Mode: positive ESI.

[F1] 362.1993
strong (>30%): 298.2013 [C16H28NO4+ loss of CH4OS]
medium (5-30%): 362.1976 [C17H32NO5S+ (precursor)] 110.0601 [C6H8NO+] 280.1908 [C16H26NO3+ loss of CH6O2S] 118.0499 [C4H8NO3+] 100.0393 [C4H6NO2+] 192.0688 [C7H14NO3S+ loss of C10H18O2] 344.1889 [C17H30NO4S+ loss of H2O]
weak (<5%): 210.0794 [C7H16NO4S+ loss of C10H16O] 128.0706 [C6H10NO2+] 202.1225
Formula C17H31NO5S ([M+H]+), rings plus double bonds: 3. No structure assigned. It comes off at 6.3 min.

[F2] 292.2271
strong (>30%): 292.2273 [C18H30NO2+ (precursor)] 91.0543 [C7H7+]
medium (5-30%): 200.1646 [C11H22NO2+ loss of C7H8] 232.0970
weak (<5%): 260.0922 113.0598 [C6H9O2+ loss of C12H21N] 260.1282 129.0547 225.1108 193.0864 165.0918 155.0705 218.0811 147.0807 125.0599 257.1387 232.1304 211.0970 179.1070 151.0756 197.1181 85.0649 123.0805
Ion C18H30NO2+, likely [M]+ of C18H30NO2; structure open. Estimated probability 0.91. It comes off at 6.1 min.
Candidates for C18H30NO2 [M]+, with the chance of each: C[N+](C)(CCCCCCCCC(=O)O)Cc1ccccc1 (in silico), p=0.16; other, p=0.84

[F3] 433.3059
strong (>30%): 433.3064 [C25H41N2O4+ (precursor)]
medium (5-30%): 164.1070 [C10H14NO+] 415.2953 [C25H39N2O3+ loss of H2O] 98.0601 [C5H8NO+]
weak (<5%): 397.2840 [C25H37N2O2+ loss of 2 H2O] 95.0492 [C6H7O+] 93.0698 [C7H9+] 176.1060 109.0649 [C7H9O+] 366.1247 107.0854 [C8H11+] 145.1010 [C11H13+] 141.0544 [C7H9O3+] 398.1510 320.1209 338.1333 157.1012 [C12H13+] 114.0914 [C6H12NO+] 149.0961 [C10H13O+] 131.0855 [C10H11+] 401.1692 415.1823 97.0649 [C6H9O+] 105.0698 [C8H9+] 121.0645 [C8H9O+] 81.0700 [C6H9+] 119.0857 [C9H11+] 135.0804 [C9H11O+] 83.0494 [C5H7O+] 352.1468 159.0803 [C11H11O+] 147.0804 [C10H11O+] 95.0854 [C7H11+] 161.0958 [C11H13O+] 121.1015 [C9H13+] 173.0961 [C12H13O+]
Composition C25H41N2O4+; not identified further. Estimated probability 1.00. It comes off at 6.0 min.

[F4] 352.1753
strong (>30%): 352.1762 [C18H26NO6+ (precursor)]
medium (5-30%): 335.1495 [C18H23O6+ loss of NH3] 334.1660 [C18H24NO5+ loss of H2O] 320.1136 317.1386 [C18H21O5+ loss of H2O + NH3] 289.1439 [C17H21O4+ loss of CH5NO2] 192.1019 [C11H14NO2+ loss of C7H12O4] 278.1024 [C14H16NO5+ loss of C4H10O] 292.1191 164.1069 [C10H14NO+ loss of C8H12O5] 320.1504 246.0742 317.1753 302.1401 271.1332 [C17H19O3+ loss of CH7NO3] 288.0857 335.1860 260.0912 229.1230 [C15H17O2+ loss of C3H9NO4] 111.0441 [C6H7O2+] 204.0654 [C11H10NO3+ loss of C7H16O3] 218.0808 [C12H12NO3+ loss of C6H14O3] 299.1280 [C18H19O4+ loss of 2 H2O + NH3]
weak (<5%): 243.1383 [C16H19O2+ loss of C2H7NO4] 302.1039 299.1643 292.1561 121.0648 [C8H9O+] 206.1176 [C12H16NO2+ loss of C6H10O4] 257.1186 274.1440 [C16H20NO3+ loss of C2H6O3] 164.0704 [C9H10NO2+ loss of C9H16O4] 274.1108 171.1163 [C13H15+ loss of C5H11NO6] 173.0961 [C12H13O+ loss of C6H13NO5] 149.0600 [C9H9O2+]
Composition C18H26NO6+; not identified further. Estimated probability 1.00. It comes off at 6.2 min.

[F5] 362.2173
strong (>30%): 277.1434 [C16H21O4+ loss of CH11NO3] 217.1224 [C14H17O2+ loss of C3H15NO5] 139.1117 [C9H15O+] 295.1540 [C16H23O5+ loss of CH9NO2] 249.1485 [C15H21O3+ loss of C2H11NO4] 245.1173 [C15H17O3+ loss of C2H15NO4]
medium (5-30%): 227.1072 295.1177 189.1274 [C13H17O+ loss of C4H15NO6] 171.1166 [C13H15+ loss of C4H17NO7] 157.0499 [C7H9O4+] 235.1327 [C14H19O3+ loss of C3H13NO4] 199.1117 [C14H15O+ loss of C3H17NO6] 231.1380 [C15H19O2+ loss of C2H13NO5] 259.1327 [C16H19O3+ loss of CH13NO4] 309.1698 [C17H25O5+ loss of 2 H2O + NH3] 165.0911 [C10H13O2+ loss of C7H19NO5] 267.1225 [C14H19O5+ loss of C3H13NO2] 193.0861 [C11H13O3+ loss of C6H19NO4] 327.1803 [C17H27O6+ loss of H2O + NH3] 157.1012 [C12H13+] 207.1014 249.1121 [C14H17O4+ loss of C3H15NO3] 267.1589 [C15H23O4+ loss of C2H9NO3] 121.1011 [C9H13+] 327.1438 263.1278 [C15H19O4+ loss of C2H13NO3] 313.1645 [C16H25O6+ loss of CH7NO] 235.0966 313.1276 277.1081 309.1331 253.1068 139.0390 [C7H7O3+] 175.0753 [C11H11O2+ loss of C6H21NO5] 253.1435 [C14H21O4+ loss of C3H11NO3]
Ion C17H32NO7+, likely [M+NH4]+ of C17H28O7; structure open. Estimated probability 0.99. It comes off at 5.7 min.

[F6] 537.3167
strong (>30%): 537.3175 [C28H45N2O8+ (precursor)]
medium (5-30%): 487.2805 [C27H39N2O6+ loss of CH6O2] 437.3010 [C24H41N2O5+ loss of C4H4O3] 102.0550 [C4H8NO2+] 178.1227 [C11H16NO+] 114.0914 [C6H12NO+] 519.3084 94.0652 [C6H8N+]
weak (<5%): 133.1012 [C10H13+] 93.0701 [C7H9+] 336.2530 [C20H34NO3+] 505.2922 [C27H41N2O7+ loss of CH4O] 196.1334 [C11H18NO2+] 96.0808 [C6H10N+] 107.0854 [C8H11+] 168.1383 [C10H18NO+] 119.0854 [C9H11+] 150.1278 [C10H16N+] 419.2899 [C24H39N2O4+ loss of C4H6O4] 318.2418 105.0699 [C8H9+] 161.0961 [C11H13O+] 135.0802 [C9H11O+] 95.0493 [C6H7O+] 327.2428 [C21H31N2O+] 79.0545 [C6H7+] 147.1170 [C11H15+] 402.2643 [C24H36NO4+ loss of C4H9NO4] 81.0702 [C6H9+] 420.2756 [C24H38NO5+ loss of C4H7NO3] 300.2335 95.0854 [C7H11+] 175.1119 [C12H15O+] 384.2536 [C24H34NO3+ loss of C4H11NO5] 109.0648 [C7H9O+] 145.1013 [C11H13+]
Composition C28H45N2O8+; not identified further. Estimated probability 0.98. It comes off at 6.0 min.

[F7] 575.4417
strong (>30%): 575.4423 [C34H59N2O5+ (precursor)]
medium (5-30%): 557.4318 [C34H57N2O4+ loss of H2O] 264.2324 [C17H30NO+] 246.2217 [C17H28N+] 540.4049 [C34H54NO4+ loss of H2O + NH3] 539.4202 [C34H55N2O3+ loss of 2 H2O]
weak (<5%): 133.1013 [C10H13+] 140.1071 [C8H14NO+] 522.3948 [C34H52NO3+ loss of 2 H2O + NH3] 96.0808 [C6H10N+] 119.0854 [C9H11+] 262.2169 [C17H28NO+] 321.2534 [C19H33N2O2+] 166.1231 [C10H16NO+] 153.1149 105.0702 [C8H9+] 81.0701 [C6H9+] 161.1320 [C12H17+] 95.0858 [C7H11+] 107.0856 [C8H11+] 95.0492 [C6H7O+] 109.0651 [C7H9O+] 93.0698 [C7H9+] 82.0653 [C5H8N+] 143.0855 [C11H11+] 122.0965 [C8H12N+] 171.1172 [C13H15+] 91.0542 [C7H7+] 157.1012 [C12H13+] 521.4114 131.0855 123.0805 147.1170 145.1012 79.0545 189.1276
Ion C34H59N2O5+, likely [M+H]+ of C34H58N2O5; structure open. Estimated probability 0.82. It comes off at 6.2 min.

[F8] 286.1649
strong (>30%): 165.0912 [C10H13O2+ loss of C4H11NO3] 104.0706 [C4H10NO2+ loss of C10H14O3] 137.0962 [C9H13O+ loss of C5H11NO4]
medium (5-30%): 254.1387 [C13H20NO4+ loss of CH4O] 286.1642 [C14H24NO5+ (precursor)] 268.1546 [C14H22NO4+ loss of H2O] 139.0754 [C8H11O2+ loss of C6H13NO3] 269.1377 [C14H21O5+ loss of NH3] 109.1012 [C8H13+ loss of C6H11NO5] 240.1597 [C13H22NO3+ loss of CH2O2] 251.1272 [C14H19O4+ loss of H2O + NH3] 226.1438 [C12H20NO3+ loss of C2H4O2] 95.0856 [C7H11+ loss of C7H13NO5] 191.1068 [C12H15O2+ loss of C2H9NO3]
weak (<5%): 155.1066 [C9H15O2+ loss of C5H9NO3] 237.1123 [C13H17O4+ loss of CH7NO] 219.1017 [C13H15O3+ loss of CH9NO2] 205.1221 [C13H17O2+ loss of CH7NO3] 233.1174 236.1279 209.1169 183.1017 123.0804 147.0804 173.0961 177.0912 223.1329 269.1018 128.0706 191.0703 107.0856 180.1011 163.0754 99.0441 119.0853 237.0760
Composition C14H24NO5+; not identified further. Estimated probability 0.99. It comes off at 5.8 min.

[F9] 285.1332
strong (>30%): 225.1120 [C12H17O4+ loss of C2H4O2] 253.1067 [C13H17O5+ loss of CH4O] 179.0704 [C10H11O3+ loss of C4H10O3] 193.0861 [C11H13O3+ loss of C3H8O3] 207.1016 [C12H15O3+ loss of C2H6O3] 221.0811 [C12H13O4+ loss of C2H8O2] 235.0964 [C13H15O4+ loss of CH6O2] 175.0754 [C11H11O2+ loss of C3H10O4] 151.0754 [C9H11O2+ loss of C5H10O4] 165.0912 [C10H13O2+ loss of C4H8O4] 147.0805 [C10H11O+ loss of C4H10O5]
medium (5-30%): 179.1060 [C11H15O2+ loss of C3H6O4] 123.0805 [C8H11O+ loss of C6H10O5] 119.0856 [C9H11+ loss of C5H10O6] 105.0699 [C8H9+ loss of C6H12O6] 239.0911 [C12H15O5+ loss of C2H6O] 189.0911 [C12H13O2+ loss of C2H8O4] 161.0961 [C11H13O+ loss of C3H8O5] 109.0649 [C7H9O+ loss of C7H12O5] 149.0962 [C10H13O+ loss of C4H8O5] 267.1226 [C14H19O5+ loss of H2O] 137.0960 [C9H13O+ loss of C5H8O5] 135.0804 [C9H11O+ loss of C5H10O5] 211.0964 [C11H15O4+ loss of C3H6O2] 133.1010 [C10H13+ loss of C4H8O6] 221.1157 203.0705 [C12H11O3+ loss of C2H10O3] 133.0648 [C9H9O+ loss of C5H12O5] 107.0855 [C8H11+ loss of C6H10O6] 95.0493 [C6H7O+ loss of C8H14O5] 161.0599 93.0700 [C7H9+ loss of C7H12O6] 137.0598 [C8H9O2+ loss of C6H12O4] 121.1012 [C9H13+ loss of C5H8O6] 121.0648 [C8H9O+ loss of C6H12O5] 167.0705 [C9H11O3+ loss of C5H10O3]
Ion C14H21O6+, likely [M+H]+ of C14H20O6; structure open. Estimated probability 0.96. It comes off at 5.8 min.

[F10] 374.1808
strong (>30%): 339.1437 [C17H23O7+ loss of H2O + NH3] 279.1226 [C15H19O5+ loss of C2H9NO3] 307.1176 [C16H19O6+ loss of CH9NO2] 261.1122 [C15H17O4+ loss of C2H11NO4] 325.1280 [C16H21O7+ loss of CH7NO] 219.1017 321.1332 [C17H21O6+ loss of 2 H2O + NH3] 233.1175 [C14H17O3+ loss of C3H11NO5] 293.1382 [C16H21O5+ loss of CH7NO3] 247.0965 [C14H15O4+ loss of C3H13NO4] 289.1071 [C16H17O5+ loss of CH11NO3] 357.1541 [C17H25O8+ loss of NH3] 311.1490 [C16H23O6+ loss of CH5NO2] 265.1071 [C14H17O5+ loss of C3H11NO3] 201.0909 [C13H13O2+ loss of C4H15NO6] 297.1329 [C15H21O6+ loss of C2H7NO2] 191.1064 [C12H15O2+ loss of C5H13NO6]
medium (5-30%): 251.1279 [C14H19O4+ loss of C3H9NO4] 173.0961 [C12H13O+] 95.0491 [C6H7O+] 205.0863 [C12H13O3+ loss of C5H15NO5] 229.0860 [C14H13O3+ loss of C3H15NO5] 293.1021 [C15H17O6+ loss of C2H11NO2] 177.0910 [C11H13O2+ loss of C6H15NO6] 215.1066 [C14H15O2+ loss of C3H13NO6] 321.1694 275.0913 [C15H15O5+ loss of C2H13NO3] 233.0816 275.1275 [C16H19O4+ loss of CH9NO4] 109.0648 [C7H9O+] 205.1226 [C13H17O2+ loss of C4H11NO6] 123.0804 [C8H11O+] 159.0805 [C11H11O+] 181.0860 [C10H13O3+ loss of C7H15NO5] 237.1118 [C13H17O4+ loss of C4H11NO4] 339.1802
Ion C17H28NO8+, likely [M+NH4]+ of C17H24O8; structure open. Estimated probability 0.99. It comes off at 6.0 min.

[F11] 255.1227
strong (>30%): 223.0966 [C12H15O4+ loss of CH4O] 195.1016 [C11H15O3+ loss of C2H4O2] 181.0860 [C10H13O3+ loss of C3H6O2] 135.0804 [C9H11O+ loss of C4H8O4] 177.0911 [C11H13O2+ loss of C2H6O3] 163.0755 [C10H11O2+ loss of C3H8O3]
medium (5-30%): 149.0962 [C10H13O+ loss of C3H6O4] 121.0648 [C8H9O+ loss of C5H10O4] 107.0856 [C8H11+ loss of C5H8O5] 205.0861 [C12H13O3+ loss of CH6O2] 191.0703 [C11H11O3+ loss of C2H8O2] 149.0598 [C9H9O2+ loss of C4H10O3] 255.1209 [C13H19O5+ (precursor)] 121.1012 [C9H13+ loss of C4H6O5] 123.0804 [C8H11O+ loss of C5H8O4] 153.0910 [C9H13O2+ loss of C4H6O3] 237.1122 [C13H17O4+ loss of H2O] 139.0754 [C8H11O2+ loss of C5H8O3] 93.0699 [C7H9+ loss of C6H10O5] 167.1067 [C10H15O2+ loss of C3H4O3] 111.0441 [C6H7O2+ loss of C7H12O3] 209.1164 [C12H17O3+ loss of CH2O2] 159.0806 [C11H11O+ loss of C2H8O4] 131.0855 [C10H11+ loss of C3H8O5] 137.0599 [C8H9O2+ loss of C5H10O3] 117.0698 [C9H9+ loss of C4H10O5] 109.0648 [C7H9O+ loss of C6H10O4] 161.0964 [C11H13O+ loss of C2H6O4] 137.0962 [C9H13O+ loss of C4H6O4] 205.1221 125.0598 [C7H9O2+ loss of C6H10O3] 81.0701 [C6H9+ loss of C7H10O5] 191.1065 [C12H15O2+ loss of CH2O2 + H2O] 159.1169 [C12H15+ loss of CH4O5] 109.1012 [C8H13+ loss of C5H6O5] 163.1119 [C11H15O+ loss of C2H4O4]
Ion C13H19O5+, likely [M+H]+ of C13H18O5; structure open. Estimated probability 0.90. It comes off at 5.9 min.

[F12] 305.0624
strong (>30%): 257.0591 [C10H13N2O4S+ loss of CH4S]
medium (5-30%): 140.0165 [C6H6NOS+ loss of C5H11NO3S] 273.1236 144.0655 [C6H10NO3+ loss of C5H7NOS2] 112.0393 [C5H6NO2+ loss of C6H11NO2S2] 142.0322 [C6H8NOS+ loss of C5H9NO3S] 211.0714 [C9H11N2O4+ loss of C2H6S2] 156.0654 [C7H10NO3+ loss of C4H7NOS2] 168.0114 [C7H6NO2S+ loss of C4H11NO2S] 188.0198 [C7H10NOS2+ loss of C4H7NO3] 84.0445 [C4H6NO+]
weak (<5%): 109.0523 229.0649 151.1117 186.0912 96.0444 157.0609 228.1017 287.1646 243.1381 199.1117 197.0379 98.0600 90.0551 245.1268 230.1179 158.0271 112.0218 202.1227 217.1216 169.0430 227.1057
Composition C11H17N2O4S2+; not identified further. Estimated probability 0.91. It comes off at 5.9 min.

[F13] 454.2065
strong (>30%): 419.1698 [C22H27O8+ loss of H2O + NH3] 359.1493 [C20H23O6+ loss of C2H9NO3] 373.1646 [C21H25O6+ loss of CH7NO3] 387.1436 [C21H23O7+ loss of CH9NO2] 437.1862 341.1383 [C20H21O5+ loss of C2H11NO4] 401.1546 405.1577 313.1434 [C19H21O4+ loss of C3H11NO5] 391.1776 355.1544 [C21H23O5+ loss of CH9NO4] 327.1228 [C19H19O5+ loss of C3H13NO4]
medium (5-30%): 295.1327 [C19H19O3+ loss of C3H13NO6] 299.1278 401.1978 369.1327 [C21H21O6+ loss of CH11NO3] 327.1592 [C20H23O4+ loss of C2H9NO5] 377.1625 253.1228 257.1176 [C16H17O3+ loss of C6H15NO6] 345.1336 [C19H21O6+ loss of C3H11NO3] 281.1168 285.1125 241.1228 [C16H17O2+] 271.1330 [C17H19O3+ loss of C5H13NO6] 331.1546 [C19H23O5+ loss of C3H9NO4] 215.1066 [C14H15O2+] 109.0650 [C7H9O+] 323.1274 [C20H19O4+ loss of C2H13NO5] 359.1114 227.1073 [C15H15O2+] 239.1080 211.1127 [C15H15O+] 147.0804 [C10H11O+] 317.1388 [C18H21O5+ loss of C4H11NO4] 199.1121 [C14H15O+]
Ion C22H32NO9+, likely [M+NH4]+ of C22H28O9; structure open. Estimated probability 0.97. It comes off at 6.2 min.

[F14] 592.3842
strong (>30%): 592.3855 [C33H54NO8+ (precursor)] 140.1070 [C8H14NO+]
medium (5-30%): 117.0547 [C5H9O3+] 122.0965 [C8H12N+] 574.3745 [C33H52NO7+ loss of H2O]
weak (<5%): 95.0493 [C6H7O+] 109.0650 153.0550 93.0700 167.0706 147.0809 83.0493 181.0863 179.0704 105.0700 113.0598 163.0758 97.0647 119.0856 177.0911 205.0866 191.0704 131.0856 79.0545 139.0754 115.0390 86.0966 125.0595 99.0442 123.0801 101.0597
Tentative composition C33H54NO8+. Estimated probability 0.84. It comes off at 6.0 min.

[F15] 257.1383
strong (>30%): 179.1068 [C11H15O2+ loss of C2H6O3] 99.0441 [C5H7O2+ loss of C8H14O3] 135.0441 [C8H7O2+ loss of C5H14O3] 239.1280 [C13H19O4+ loss of H2O] 137.0961 [C9H13O+ loss of C4H8O4] 167.0704 [C9H11O3+ loss of C4H10O2] 161.0962 [C11H13O+ loss of C2H8O4] 225.0761 165.0911 [C10H13O2+ loss of C3H8O3] 153.0547 [C8H9O3+ loss of C5H12O2] 207.1016 [C12H15O3+ loss of CH6O2] 165.0548 109.0649 [C7H9O+ loss of C6H12O4]
medium (5-30%): 197.1170 [C11H17O3+ loss of C2H4O2] 133.1012 [C10H13+ loss of C3H8O5] 123.0805 [C8H11O+ loss of C5H10O4] 197.0808 [C10H13O4+ loss of C3H8O] 193.0497 139.0754 [C8H11O2+ loss of C5H10O3] 137.0598 [C8H9O2+ loss of C5H12O3] 119.0856 [C9H11+ loss of C4H10O5] 151.0755 [C9H11O2+ loss of C4H10O3] 141.0911 [C8H13O2+ loss of C5H8O3] 125.0598 [C7H9O2+ loss of C6H12O3] 179.0711 [C10H11O3+ loss of C3H10O2] 121.0649 [C8H9O+ loss of C5H12O4] 225.1107 147.0805 [C10H11O+ loss of C3H10O4] 93.0700 [C7H9+ loss of C6H12O5] 193.0860 [C11H13O3+ loss of C2H8O2] 105.0699 [C8H9+ loss of C5H12O5] 107.0856 [C8H11+ loss of C5H10O5] 183.1020 [C10H15O3+ loss of C3H6O2] 193.1223 [C12H17O2+ loss of CH2O2 + H2O] 207.0655 189.0910 [C12H13O2+ loss of CH8O3]
Ion C13H21O5+, likely [M+H]+ of C13H20O5; structure open. Estimated probability 0.89. It comes off at 5.8 min.

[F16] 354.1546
strong (>30%): 248.0919 [C13H14NO4+ loss of C4H10O3] 280.1181 [C14H18NO5+ loss of C3H6O2]
medium (5-30%): 220.0969 [C12H14NO3+ loss of C5H10O4] 354.1548 [C17H24NO7+ (precursor)] 319.1543 322.1293 [C16H20NO6+ loss of CH4O] 337.1653 294.1341 [C15H20NO5+ loss of C2H4O2] 290.1028 [C15H16NO5+ loss of C2H8O2] 301.1435 262.1084 [C14H16NO4+ loss of C3H8O3] 337.1280 [C17H21O7+ loss of NH3]
weak (<5%): 319.1181 [C17H19O6+ loss of H2O + NH3] 336.1457 304.1190 [C16H18NO5+ loss of CH6O2] 273.1488 276.1244 291.1593 291.1235 234.1126 259.0962 259.1332 305.1024 255.1382 277.1073 231.1017 173.0963 273.1129 203.1068 287.0920 145.1012 340.1398 159.1169 277.1435 244.0979
Composition C17H24NO7+; not identified further. Estimated probability 0.95. It comes off at 5.8 min.

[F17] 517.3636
strong (>30%): 517.3637 [C30H49N2O5+ (precursor)] 336.2535 [C20H34NO3+ loss of C10H15NO2]
medium (5-30%): 79.0545 [C6H7+] 182.1177 [C10H16NO2+] 105.0699 [C8H9+] 318.2433 [C20H32NO2+ loss of C10H17NO3] 178.1230 [C11H16NO+] 114.0915 [C6H12NO+] 91.0543 [C7H7+] 300.2330 [C20H30NO+] 133.1012 [C10H13+] 107.0855 [C8H11+] 93.0700 [C7H9+] 499.3551 150.0915 [C9H12NO+]
weak (<5%): 168.1385 [C10H18NO+] 95.0492 [C6H7O+] 196.1335 [C11H18NO2+] 121.1011 [C9H13+] 95.0856 [C7H11+] 94.0653 [C6H8N+] 119.0856 [C9H11+] 107.0492 [C7H7O+] 108.0808 [C7H10N+] 139.0755 316.1752 125.0596 135.0805 131.0857 123.0803 97.0647 149.0961 145.1010 482.1731 121.0647 109.0648
Composition C30H49N2O5+; not identified further. Estimated probability 0.99. It comes off at 5.7 min.

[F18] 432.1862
strong (>30%): 365.1229 [C18H21O8+ loss of CH9NO2] 337.1280 [C17H21O7+ loss of C2H9NO3] 397.1459 319.1174 [C17H19O6+ loss of C2H11NO4] 305.1021 [C16H17O6+ loss of C3H13NO4] 351.1438 [C18H23O7+ loss of CH7NO3] 347.1119 [C18H19O7+ loss of CH11NO3] 259.0966 379.1377 291.1229 [C16H19O5+ loss of C3H11NO5] 383.1321 277.1073 333.1335 [C18H21O6+ loss of CH9NO4] 379.1762 231.1018 [C14H15O3+] 273.1122 [C16H17O4+ loss of C3H13NO6] 323.1125 [C16H19O7+ loss of C3H11NO3] 217.0864 [C13H13O3+] 287.0914 [C16H15O5+ loss of C3H15NO5] 365.1605 287.1280 [C17H19O4+ loss of C2H11NO6] 319.1538 [C18H23O5+ loss of CH7NO5] 245.0808 369.1562 347.1494 245.1174 301.1437 [C18H21O4+ loss of CH9NO6] 305.1385 [C17H21O5+ loss of C2H9NO5] 189.0907 [C12H13O2+] 155.0703 [C8H11O3+] 301.1074 [C17H17O5+ loss of C2H13NO5] 235.0958 [C13H15O4+ loss of C6H15NO6] 109.0649 [C7H9O+] 173.0958 [C12H13O+] 249.1122 [C14H17O4+ loss of C5H13NO6] 355.1382 [C17H23O8+ loss of C2H7NO2]
Ion C19H30NO10+, likely [M+NH4]+ of C19H26O10; structure open. Estimated probability 0.93. It comes off at 5.9 min.

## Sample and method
Instrument: Q Exactive
Material: DOM standard
Run type: standard
Project: Moorea2021 Diel PearlJam Recharge
Tags: Coral reefs, DOM
